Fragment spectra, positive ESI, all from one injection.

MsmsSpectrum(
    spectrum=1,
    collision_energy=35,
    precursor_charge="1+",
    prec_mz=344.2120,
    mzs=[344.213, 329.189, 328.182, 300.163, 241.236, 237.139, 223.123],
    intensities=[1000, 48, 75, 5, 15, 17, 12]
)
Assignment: Composition C23H26N3+; not identified further. Estimated probability 1.00. It comes off at 3.0 min.
Peak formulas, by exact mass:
- 344.213 precursor
- 329.189 C22H23N3+•
- 328.182 C22H22N3+ loss of CH4
- 237.139 C16H17N2+
- 223.123 C15H15N2+

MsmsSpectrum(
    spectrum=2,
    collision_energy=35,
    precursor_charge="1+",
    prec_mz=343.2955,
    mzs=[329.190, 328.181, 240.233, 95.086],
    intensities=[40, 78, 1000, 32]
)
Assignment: Putatively Lauramidopropyl betaine (C19H39N2O3, [M]+): CCCCCCCCCCCC(=O)NCCC[N+](C)(C)CC(=O)O Branching and double-bond position are not determined by this spectrum. (Organic acids and derivatives > Carboxylic acids and derivatives). It comes off at 3.0 min.
Peak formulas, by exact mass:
- 240.233 C15H30NO+
- 95.086 C7H11+

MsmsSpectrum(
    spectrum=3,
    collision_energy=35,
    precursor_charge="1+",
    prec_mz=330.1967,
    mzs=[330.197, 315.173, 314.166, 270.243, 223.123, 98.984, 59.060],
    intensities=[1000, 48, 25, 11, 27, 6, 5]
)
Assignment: Composition C22H24N3+; not identified further. Class: Benzene and substituted derivatives. Estimated probability 1.00. It comes off at 3.4 min.
Peak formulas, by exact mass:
- 330.197 precursor
- 315.173 C21H21N3+•
- 314.166 C21H20N3+ loss of CH4
- 223.123 C15H15N2+
- 59.060 C2H7N2+

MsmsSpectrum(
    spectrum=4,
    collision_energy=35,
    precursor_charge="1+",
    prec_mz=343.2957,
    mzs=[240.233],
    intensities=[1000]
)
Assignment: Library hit: Lauramidopropyl betaine; C19H39N2O3; [M]+; CCCCCCCCCCCC(=O)NCCC[N+](C)(C)CC(=O)O. The spectrum does not place double bonds or branches. (Carboxylic acids and derivatives). It comes off at 4.0 min.
Peak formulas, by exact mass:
- 240.233 C15H30NO+

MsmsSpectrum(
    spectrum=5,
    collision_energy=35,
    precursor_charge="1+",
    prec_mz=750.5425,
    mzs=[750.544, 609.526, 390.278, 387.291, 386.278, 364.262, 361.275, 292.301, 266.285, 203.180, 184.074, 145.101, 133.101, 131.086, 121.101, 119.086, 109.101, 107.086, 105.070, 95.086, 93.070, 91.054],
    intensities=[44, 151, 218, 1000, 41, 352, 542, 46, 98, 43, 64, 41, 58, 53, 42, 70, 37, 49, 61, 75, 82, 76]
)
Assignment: Composition C43H77NO7P+; not identified further. Class: Glycerophospholipids. Estimated probability 1.00. It comes off at 4.3 min.
Peak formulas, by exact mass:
- 750.544 precursor
- 609.526 C41H69O3+
- 387.291 C25H39O3+
- 364.262 C18H39NO4P+
- 361.275 C23H37O3+
- 292.301 C20H38N+
- 266.285 C18H36N+
- 203.180 C15H23+
- 184.074 C5H15NO4P+
- 145.101 C11H13+
- 133.101 C10H13+
- 131.086 C10H11+
- 121.101 C9H13+
- 119.086 C9H11+
- 107.086 C8H11+
- 105.070 C8H9+
- 95.086 C7H11+
- 93.070 C7H9+
- 91.054 C7H7+

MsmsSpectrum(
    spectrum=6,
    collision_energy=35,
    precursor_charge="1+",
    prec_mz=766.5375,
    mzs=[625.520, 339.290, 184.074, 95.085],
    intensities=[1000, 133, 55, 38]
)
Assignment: Composition C43H77NO8P+; not identified further. Class: Glycerophospholipids. Estimated probability 1.00. It comes off at 4.4 min.
Peak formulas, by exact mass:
- 625.520 C41H69O4+
- 339.290 C21H39O3+
- 184.074 C5H15NO4P+

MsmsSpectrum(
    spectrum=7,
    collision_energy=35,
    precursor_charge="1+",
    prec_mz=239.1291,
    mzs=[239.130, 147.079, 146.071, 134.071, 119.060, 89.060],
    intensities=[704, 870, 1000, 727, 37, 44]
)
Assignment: Ion C14H15N4+, likely [M+H]+ of C14H14N4; structure open. Estimated probability 0.95. It comes off at 4.6 min.
Peak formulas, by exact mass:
- 239.130 precursor
- 147.079 C8H9N3+•
- 146.071 C8H8N3+ loss of C6H7N
- 134.071 C7H8N3+

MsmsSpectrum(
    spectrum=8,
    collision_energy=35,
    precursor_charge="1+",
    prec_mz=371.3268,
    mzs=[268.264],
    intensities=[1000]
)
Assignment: Composition C21H43N2O3+; not identified further. Estimated probability 1.00. It comes off at 4.6 min.
Peak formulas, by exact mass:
- 268.264 C17H34NO+

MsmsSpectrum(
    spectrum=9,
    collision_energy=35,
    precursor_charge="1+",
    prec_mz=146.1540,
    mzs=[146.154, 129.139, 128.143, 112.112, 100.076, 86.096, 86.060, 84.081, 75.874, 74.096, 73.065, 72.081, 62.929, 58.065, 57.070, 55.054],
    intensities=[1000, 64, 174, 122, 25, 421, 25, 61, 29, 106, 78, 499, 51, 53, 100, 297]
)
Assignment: Ion C8H20NO+, likely [M+H]+ of C8H19NO; structure open. Estimated probability 0.99. It comes off at 5.0 min.
Peak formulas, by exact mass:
- 146.154 precursor
- 128.143 C8H18N+ loss of H2O
- 112.112 C7H14N+ loss of CH6O
- 86.096 C5H12N+ loss of C3H8O
- 84.081 C5H10N+ loss of C3H10O
- 74.096 C4H12N+ loss of C4H8O
- 73.065 C4H9O+ loss of C4H11N
- 72.081 C4H10N+ loss of C4H10O
- 58.065 C3H8N+ loss of C5H12O
- 57.070 C4H9+ loss of C4H11NO
- 55.054 C4H7+ loss of C4H13NO

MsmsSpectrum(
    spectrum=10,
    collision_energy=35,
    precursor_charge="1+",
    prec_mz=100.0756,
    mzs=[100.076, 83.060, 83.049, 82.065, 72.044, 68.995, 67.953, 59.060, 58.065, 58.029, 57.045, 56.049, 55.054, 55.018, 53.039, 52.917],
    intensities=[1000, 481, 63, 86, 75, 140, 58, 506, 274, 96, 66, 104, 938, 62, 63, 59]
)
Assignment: Composition C5H10NO+; not identified further. Estimated probability 1.00. It comes off at 5.4 min.
Peak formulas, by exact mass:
- 100.076 precursor
- 83.049 C5H7O+ loss of NH3
- 82.065 C5H8N+ loss of H2O
- 72.044 C3H6NO+ loss of C2H4
- 58.065 C3H8N+ loss of C2H2O
- 58.029 C2H4NO+ loss of C3H6
- 56.049 C3H6N+ loss of C2H4O
- 55.054 C4H7+ loss of CH3NO
- 55.018 C3H3O+ loss of C2H7N
- 53.039 C4H5+ loss of CH5NO

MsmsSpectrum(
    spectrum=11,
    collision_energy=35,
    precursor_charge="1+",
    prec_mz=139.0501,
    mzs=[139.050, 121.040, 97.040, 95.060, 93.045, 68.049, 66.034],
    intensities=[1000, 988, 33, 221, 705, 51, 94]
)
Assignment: [M+H]+, C6H6N2O2, O=C(O)C=Cc1cnc[nH]1, Urocanic acid [level 2]. Compound class: Organoheterocyclic compounds > Azoles. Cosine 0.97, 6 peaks. It comes off at 6.1 min.
Peak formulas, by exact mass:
- 139.050 precursor
- 121.040 C6H5N2O+ loss of H2O
- 97.040 C4H5N2O+ loss of C2H2O
- 95.060 C5H7N2+ loss of CO2
- 93.045 C5H5N2+ loss of CH2O2
- 68.049 C4H6N+ loss of C2HNO2
- 66.034 C4H4N+ loss of C2H3NO2

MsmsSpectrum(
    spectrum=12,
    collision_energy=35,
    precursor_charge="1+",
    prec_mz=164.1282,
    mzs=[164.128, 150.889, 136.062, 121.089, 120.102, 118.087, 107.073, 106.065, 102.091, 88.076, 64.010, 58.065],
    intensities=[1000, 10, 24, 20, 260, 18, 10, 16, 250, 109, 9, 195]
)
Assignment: Composition C7H18NO3+; not identified further. Class: Organonitrogen compounds. Estimated probability 1.00. It comes off at 6.2 min.
Peak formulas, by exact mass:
- 164.128 precursor
- 120.102 C5H14NO2+ loss of C2H4O
- 118.087 C5H12NO2+ loss of C2H6O
- 102.091 C5H12NO+ loss of C2H6O2
- 88.076 C4H10NO+ loss of C3H8O2
- 58.065 C3H8N+

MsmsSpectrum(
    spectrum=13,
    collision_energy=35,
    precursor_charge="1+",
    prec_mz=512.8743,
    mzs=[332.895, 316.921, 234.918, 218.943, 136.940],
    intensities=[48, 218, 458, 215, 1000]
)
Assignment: No annotation. It comes off at 6.5 min.

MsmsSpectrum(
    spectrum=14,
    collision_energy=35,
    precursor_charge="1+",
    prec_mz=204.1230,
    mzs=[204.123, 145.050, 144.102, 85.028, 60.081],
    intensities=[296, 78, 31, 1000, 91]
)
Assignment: [M+H]+ of Acetylcarnitine (C9H17NO4); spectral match. CC(=O)OC(CC(=O)[O-])C[N+](C)(C)C Isomers are not excluded. (Lipids and lipid-like molecules > Fatty Acyls). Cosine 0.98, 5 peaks. It comes off at 6.7 min.
Peak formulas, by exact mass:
- 204.123 precursor
- 145.050 C6H9O4+ loss of C3H9N
- 144.102 C7H14NO2+ loss of C2H4O2
- 85.028 C4H5O2+ acylcarnitine marker
- 60.081 C3H10N+ protonated trimethylamine

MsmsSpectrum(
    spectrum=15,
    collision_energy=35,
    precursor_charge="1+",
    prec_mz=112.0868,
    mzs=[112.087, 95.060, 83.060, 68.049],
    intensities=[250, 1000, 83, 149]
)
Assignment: Histamine, NCCc1c[nH]cn1; C5H9N3, [M+H]+. No standard was run. Class: Organonitrogen compounds. Estimated probability 0.97. It comes off at 6.9 min.
Peak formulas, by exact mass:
- 112.087 precursor
- 95.060 C5H7N2+ loss of NH3
- 83.060 C4H7N2+ loss of CH3N
- 68.049 C4H6N+ loss of CH4N2
Ranked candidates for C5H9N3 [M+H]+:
- Histamine, NCCc1c[nH]cn1 (0.97)
- something else (0.03)

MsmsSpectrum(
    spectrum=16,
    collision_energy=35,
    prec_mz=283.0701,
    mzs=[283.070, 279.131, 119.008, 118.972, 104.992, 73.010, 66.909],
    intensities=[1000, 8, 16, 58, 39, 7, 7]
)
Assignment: Not annotated. It comes off at 7.1 min.

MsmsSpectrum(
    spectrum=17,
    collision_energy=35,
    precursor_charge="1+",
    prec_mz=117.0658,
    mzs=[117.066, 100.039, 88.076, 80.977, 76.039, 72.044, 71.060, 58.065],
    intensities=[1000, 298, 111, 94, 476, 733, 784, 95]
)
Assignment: Composition C4H9N2O2+; not identified further. Class: Carboxylic acids and derivatives. Estimated probability 1.00. It comes off at 7.3 min.
Peak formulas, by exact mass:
- 117.066 precursor
- 100.039 C4H6NO2+ loss of NH3
- 76.039 C2H6NO2+ loss of C2H3N
- 72.044 C3H6NO+ loss of CH3NO
- 71.060 C3H7N2+ loss of CH2O2
- 58.065 C3H8N+ loss of CHNO2

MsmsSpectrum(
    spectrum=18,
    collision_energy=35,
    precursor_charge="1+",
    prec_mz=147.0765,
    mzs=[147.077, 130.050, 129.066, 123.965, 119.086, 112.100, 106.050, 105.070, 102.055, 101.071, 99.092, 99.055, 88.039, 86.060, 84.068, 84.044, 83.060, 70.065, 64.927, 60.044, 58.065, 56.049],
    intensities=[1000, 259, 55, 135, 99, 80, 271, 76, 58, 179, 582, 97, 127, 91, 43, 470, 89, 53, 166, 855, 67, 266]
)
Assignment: Composition C5H11N2O3+; not identified further. Class: Carboxylic acids and derivatives. Estimated probability 1.00. It comes off at 7.6 min.
Peak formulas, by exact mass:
- 147.077 precursor
- 130.050 C5H8NO3+ loss of NH3
- 129.066 C5H9N2O2+ loss of H2O
- 106.050 C3H8NO3+ loss of C2H3N
- 102.055 C4H8NO2+ loss of CH3NO
- 101.071 C4H9N2O+ loss of CH2O2
- 99.055 C4H7N2O+ loss of CH4O2
- 88.039 C3H6NO2+ loss of C2H5NO
- 86.060 C4H8NO+ loss of CH3NO2
- 84.044 C4H6NO+ loss of CH5NO2
- 83.060 C4H7N2+ loss of CH2O2 + H2O
- 70.065 C4H8N+ loss of CH3NO3
- 60.044 C2H6NO+ loss of C3H5NO2
- 58.065 C3H8N+ loss of C2H3NO3
- 56.049 C3H6N+ loss of C2H5NO3

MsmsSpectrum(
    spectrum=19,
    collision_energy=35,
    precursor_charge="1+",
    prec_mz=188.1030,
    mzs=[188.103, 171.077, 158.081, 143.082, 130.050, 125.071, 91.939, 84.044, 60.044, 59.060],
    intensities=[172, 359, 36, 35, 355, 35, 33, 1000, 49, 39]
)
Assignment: Ion C7H14N3O3+, likely [M+H]+ of C7H13N3O3; structure open. Class: Carboxylic acids and derivatives. Estimated probability 0.95. It comes off at 7.6 min.
Peak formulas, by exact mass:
- 188.103 precursor
- 171.077 C7H11N2O3+ loss of NH3
- 130.050 C5H8NO3+ loss of C2H6N2
- 84.044 C4H6NO+
- 60.044 C2H6NO+
Ranked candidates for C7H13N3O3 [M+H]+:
- CC(=N)NC(=O)CCC(N)C(=O)O (in silico) (0.13)
- CC(=O)NC(CCC(=N)N)C(=O)O (in silico) (0.05)
- 5-amino-2-(1-aminoethylideneamino)-5-oxopentanoic acid, CC(N)=NC(CCC(N)=O)C(=O)O (0.05)
- something else (0.77)

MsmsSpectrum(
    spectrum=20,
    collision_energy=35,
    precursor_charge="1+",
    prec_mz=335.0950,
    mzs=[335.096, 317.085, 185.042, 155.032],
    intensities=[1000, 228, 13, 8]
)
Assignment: Ion C11H20NaO10+, likely [M+Na]+ of C11H20O10; structure open. Estimated probability 0.98. It comes off at 7.9 min.
Peak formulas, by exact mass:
- 335.096 precursor
- 317.085 C11H18NaO9+ loss of H2O
- 185.042 C6H10NaO5+
Ranked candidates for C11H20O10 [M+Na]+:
- Gaxilose, O=CC(O)C(O)C(CO)OC1OC(CO)C(O)C(O)C1O (0.20)
- 2-O-b-Galactopyranosyl-xylose, OCC1OC(OC2C(O)OCC(O)C2O)C(O)C(O)C1O (0.11)
- Galactose-beta-1,4-xylose, OCC1OC(OC2COC(O)C(O)C2O)C(O)C(O)C1O (0.09)
- beta-Gal-(1->3)-Ara, OCC1OC(OC2C(O)COC(O)C2O)C(O)C(O)C1O (0.08)
- something else (0.52)

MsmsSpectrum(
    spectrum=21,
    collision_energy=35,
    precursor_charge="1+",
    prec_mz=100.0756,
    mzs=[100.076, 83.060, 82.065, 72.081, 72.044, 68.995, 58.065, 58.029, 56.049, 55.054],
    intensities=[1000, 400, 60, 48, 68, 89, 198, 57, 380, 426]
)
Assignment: Composition C5H10NO+; not identified further. Estimated probability 1.00. It comes off at 7.9 min.
Peak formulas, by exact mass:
- 100.076 precursor
- 82.065 C5H8N+ loss of H2O
- 72.081 C4H10N+ loss of CO
- 72.044 C3H6NO+ loss of C2H4
- 58.065 C3H8N+ loss of C2H2O
- 58.029 C2H4NO+ loss of C3H6
- 56.049 C3H6N+ loss of C2H4O
- 55.054 C4H7+ loss of CH3NO

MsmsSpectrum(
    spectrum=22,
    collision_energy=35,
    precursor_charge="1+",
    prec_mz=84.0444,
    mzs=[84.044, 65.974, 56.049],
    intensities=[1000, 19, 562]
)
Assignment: Composition C4H6NO+; not identified further. May be an in-source fragment. Estimated probability 0.98. It comes off at 8.3 min.
Peak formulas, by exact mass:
- 84.044 precursor
- 56.049 C3H6N+ loss of CO

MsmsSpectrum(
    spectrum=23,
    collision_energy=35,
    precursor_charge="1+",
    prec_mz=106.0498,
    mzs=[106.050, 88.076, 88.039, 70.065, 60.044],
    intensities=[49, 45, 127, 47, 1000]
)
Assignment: SERINE, NC(CO)C(=O)O; C3H7NO3, [M+H]+. No standard was run. Class: Carboxylic acids and derivatives. Estimated probability 0.92. It comes off at 8.3 min.
Peak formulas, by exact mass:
- 106.050 precursor
- 88.039 C3H6NO2+ loss of H2O
- 60.044 C2H6NO+ loss of CH2O2
Ranked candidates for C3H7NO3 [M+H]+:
- SERINE, NC(CO)C(=O)O (0.92)
- something else (0.08)

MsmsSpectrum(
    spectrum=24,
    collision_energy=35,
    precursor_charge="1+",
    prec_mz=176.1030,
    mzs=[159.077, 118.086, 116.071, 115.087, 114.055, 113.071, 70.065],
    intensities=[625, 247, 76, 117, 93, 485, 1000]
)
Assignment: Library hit: Citrulline; C6H13N3O3; [M+H]+; NC(=O)NCCCC(N)C(=O)O. (Organic acids and derivatives > Carboxylic acids and derivatives). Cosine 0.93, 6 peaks. It comes off at 8.4 min.
Peak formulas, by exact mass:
- 159.077 C6H11N2O3+ loss of NH3
- 116.071 C5H10NO2+ (piece *CCCC(N)C(=O)O)
- 115.087 C5H11N2O+ loss of CH3NO2
- 114.055 C5H8NO2+ loss of CH6N2O
- 113.071 C5H9N2O+ loss of CH5NO2
- 70.065 C4H8N+

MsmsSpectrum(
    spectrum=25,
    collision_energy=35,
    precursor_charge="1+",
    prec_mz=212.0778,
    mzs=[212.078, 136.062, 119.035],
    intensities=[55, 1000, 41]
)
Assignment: Ion C7H10N5O3+, likely [M+H]+ of C7H9N5O3; structure open. Class: Imidazopyrimidines. Estimated probability 0.97. It comes off at 8.6 min.
Peak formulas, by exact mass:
- 212.078 precursor
- 136.062 C5H6N5+ loss of C2H4O3
- 119.035 C5H3N4+ loss of C2H7NO3
Ranked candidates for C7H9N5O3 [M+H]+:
- 2-(6-aminopurin-9-yl)ethane-1,1,2-triol, Nc1ncnc2c1ncn2C(O)C(O)O (0.33)
- Nc1ncnc2c1ncn2C(O)(O)CO (in silico) (0.07)
- something else (0.60)

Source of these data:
Species: Homo sapiens
Acquired on: Thermo Orbitrap Fusion Lumos Tribrid
This injection: material: pre-infusion CD19 CAR-T cells; method: HILIC positive mode; clinical group: leukemia; sample source: CAR-T cells; outcome: Short term responders
Study: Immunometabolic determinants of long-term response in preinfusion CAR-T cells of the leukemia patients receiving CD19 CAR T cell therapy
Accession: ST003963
